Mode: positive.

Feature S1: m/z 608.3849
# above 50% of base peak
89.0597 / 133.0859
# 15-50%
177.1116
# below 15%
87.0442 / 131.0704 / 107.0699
Tentative: HO-PEG13-OH (C26H54O14, [M+NH4]+), C(COCCOCCOCCOCCO)OCCOCCOCCOCCOCCOCCOCCOCCO, or a close isomer. Retention time: 4.2 min.
Annotated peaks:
- 177.1116 C8H17O4+
- 133.0859 C6H13O3+
- 89.0597 C4H9O2+
- 87.0442 C4H7O2+

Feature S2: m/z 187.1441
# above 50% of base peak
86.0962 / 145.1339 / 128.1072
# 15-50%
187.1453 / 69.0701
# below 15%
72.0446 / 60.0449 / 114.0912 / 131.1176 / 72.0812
Level 2: N-(5-acetamidopentyl)acetamide | C9H18N2O2 | [M+H]+ | CC(=O)NCCCCCNC(C)=O. Retention time: 4.6 min.
Annotated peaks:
- 187.1453 C9H19N2O2+ precursor
- 145.1339 C7H17N2O+
- 128.1072 C7H14NO+
- 86.0962 C5H12N+
- 72.0446 C3H6NO+
- 69.0701 C5H9+
- 60.0449 C2H6NO+

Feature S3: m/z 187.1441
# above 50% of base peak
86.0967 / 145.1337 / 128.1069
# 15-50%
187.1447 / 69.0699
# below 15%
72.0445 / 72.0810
[M+H]+ of N-(5-acetamidopentyl)acetamide (C9H18N2O2); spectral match. CC(=O)NCCCCCNC(C)=O. Retention time: 5.2 min.
Annotated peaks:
- 187.1447 C9H19N2O2+ precursor
- 145.1337 C7H17N2O+
- 128.1069 C7H14NO+
- 86.0967 C5H12N+
- 72.0445 C3H6NO+
- 69.0699 C5H9+

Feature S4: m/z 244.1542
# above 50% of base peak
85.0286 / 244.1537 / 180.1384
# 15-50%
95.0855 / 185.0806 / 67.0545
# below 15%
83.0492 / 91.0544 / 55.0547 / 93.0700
Level 3: CAR 5:1 | C12H21NO4 | [M+H]+. Retention time: 7.3 min.
Annotated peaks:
- 244.1537 C12H22NO4+ precursor
- 185.0806 C9H13O4+
- 180.1384 C11H18NO+
- 95.0855 C7H11+
- 93.0700 C7H9+
- 91.0544 C7H7+
- 85.0286 C4H5O2+
- 83.0492 C5H7O+
- 67.0545 C5H7+
- 55.0547 C4H7+

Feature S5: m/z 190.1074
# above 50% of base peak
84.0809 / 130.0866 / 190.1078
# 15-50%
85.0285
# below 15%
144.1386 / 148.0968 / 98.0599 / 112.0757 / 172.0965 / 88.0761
Level 3: C8H15NO4 | [M+H]+ | CCNC(C(=O)O)C(C)OC(C)=O or isomer Ambiguous: CCCNC(COC(C)=O)C(=O)O fits too. Retention time: 7.5 min.
Annotated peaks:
- 190.1078 C8H16NO4+ precursor
- 172.0965 C8H14NO3+
- 148.0968 C6H14NO3+
- 130.0866 C6H12NO2+
- 112.0757 C6H10NO+
- 84.0809 C5H10N+

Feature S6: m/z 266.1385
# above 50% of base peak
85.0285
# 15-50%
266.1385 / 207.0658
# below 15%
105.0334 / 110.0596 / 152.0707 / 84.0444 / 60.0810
C14H20NO4, [M]+: Benzoyl-carnitine or an isomer (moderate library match). C[N+](C)(C)CC(CC(=O)O)OC(=O)c1ccccc1. Retention time: 7.6 min.
Annotated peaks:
- 266.1385 C14H20NO4+ precursor
- 207.0658 C11H11O4+
- 105.0334 C7H5O+
- 85.0285 C4H5O2+
- 60.0810 C3H10N+

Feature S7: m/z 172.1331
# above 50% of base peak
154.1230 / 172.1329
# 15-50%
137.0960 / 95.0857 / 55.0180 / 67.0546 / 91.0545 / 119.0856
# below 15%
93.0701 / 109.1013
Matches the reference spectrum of gabapentin. Formula C9H17NO2, ion [M+H]+, structure C(=O)(O)CC1(CN)CCCCC1. Retention time: 8.4 min.
Annotated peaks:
- 172.1329 C9H18NO2+ precursor
- 154.1230 C9H16NO+
- 137.0960 C9H13O+
- 119.0856 C9H11+
- 109.1013 C8H13+
- 95.0857 C7H11+
- 93.0701 C7H9+
- 91.0545 C7H7+
- 67.0546 C5H7+
- 55.0180 C3H3O+

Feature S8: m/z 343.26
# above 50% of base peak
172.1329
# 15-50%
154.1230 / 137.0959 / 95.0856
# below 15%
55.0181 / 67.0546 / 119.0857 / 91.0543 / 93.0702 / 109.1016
Tentative: gabapentin (C9H17NO2, [2M+H]+), O=C(O)CC1(CN)CCCCC1, or a close isomer. Retention time: 8.5 min.
Annotated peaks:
- 172.1329 C9H18NO2+
- 154.1230 C9H16NO+
- 137.0959 C9H13O+
- 119.0857 C9H11+
- 109.1016 C8H13+
- 95.0856 C7H11+
- 91.0543 C7H7+

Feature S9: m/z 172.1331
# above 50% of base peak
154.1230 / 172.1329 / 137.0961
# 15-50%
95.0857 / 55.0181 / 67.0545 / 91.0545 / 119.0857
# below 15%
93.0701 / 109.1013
Level 2: gabapentin | C9H17NO2 | [M+H]+ | NCC1(CC(=O)O)CCCCC1 Stereochemistry is not determined. Retention time: 10.0 min.
Annotated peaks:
- 172.1329 C9H18NO2+ precursor
- 154.1230 C9H16NO+
- 137.0961 C9H13O+
- 119.0857 C9H11+
- 109.1013 C8H13+
- 95.0857 C7H11+
- 93.0701 C7H9+
- 91.0545 C7H7+
- 67.0545 C5H7+
- 55.0181 C3H3O+

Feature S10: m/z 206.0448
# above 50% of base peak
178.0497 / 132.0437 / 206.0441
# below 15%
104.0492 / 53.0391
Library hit: xanthurenic acid; C10H7NO4; [M+H]+; O=C(O)c1cc(=O)c2cccc(O)c2[nH]1. No standard was run, so an isomer is possible. Retention time: 10.6 min.
Annotated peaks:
- 206.0441 C10H8NO4+ precursor
- 178.0497 C9H8NO3+
- 132.0437 C8H6NO+
- 104.0492 C7H6N+

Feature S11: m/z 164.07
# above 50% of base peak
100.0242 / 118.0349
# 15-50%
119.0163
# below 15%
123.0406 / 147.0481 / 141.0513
No annotation. Retention time: 11.3 min.

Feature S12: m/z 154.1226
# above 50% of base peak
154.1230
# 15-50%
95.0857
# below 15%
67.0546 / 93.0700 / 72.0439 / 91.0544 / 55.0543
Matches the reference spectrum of Gabapentin-lactam. Formula C9H15NO, ion [M+H]+, structure O=C1CC2(CCCCC2)CN1. Isomers are not excluded. Retention time: 12.5 min.
Annotated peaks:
- 154.1230 C9H16NO+ precursor
- 95.0857 C7H11+
- 93.0700 C7H9+
- 91.0544 C7H7+
- 72.0439 C3H6NO+
- 67.0546 C5H7+

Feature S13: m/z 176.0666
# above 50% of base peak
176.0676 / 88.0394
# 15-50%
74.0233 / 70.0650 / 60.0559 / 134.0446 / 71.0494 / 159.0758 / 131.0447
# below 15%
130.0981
[M+H]+ of C5H9N3O4. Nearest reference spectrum Guanidinosuccinate, N=C(N)NC(CC(=O)O)C(=O)O; the fit is partial, so an isomer is as likely. Retention time: 12.8 min.
Annotated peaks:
- 176.0676 C5H10N3O4+ precursor
- 134.0446 C4H8NO4+
- 131.0447 C4H7N2O3+
- 88.0394 C3H6NO2+
- 74.0233 C2H4NO2+

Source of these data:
Organism: Homo sapiens
Mass spectrometer: Q Exactive
This injection: extract: chloroform/methanol/water (1:3:1); clinical group: resistant hypertension patients; method: pHILIC, Q Exactive, positive mode MS/MS; smoking: NonSmoker; material: urine
Study: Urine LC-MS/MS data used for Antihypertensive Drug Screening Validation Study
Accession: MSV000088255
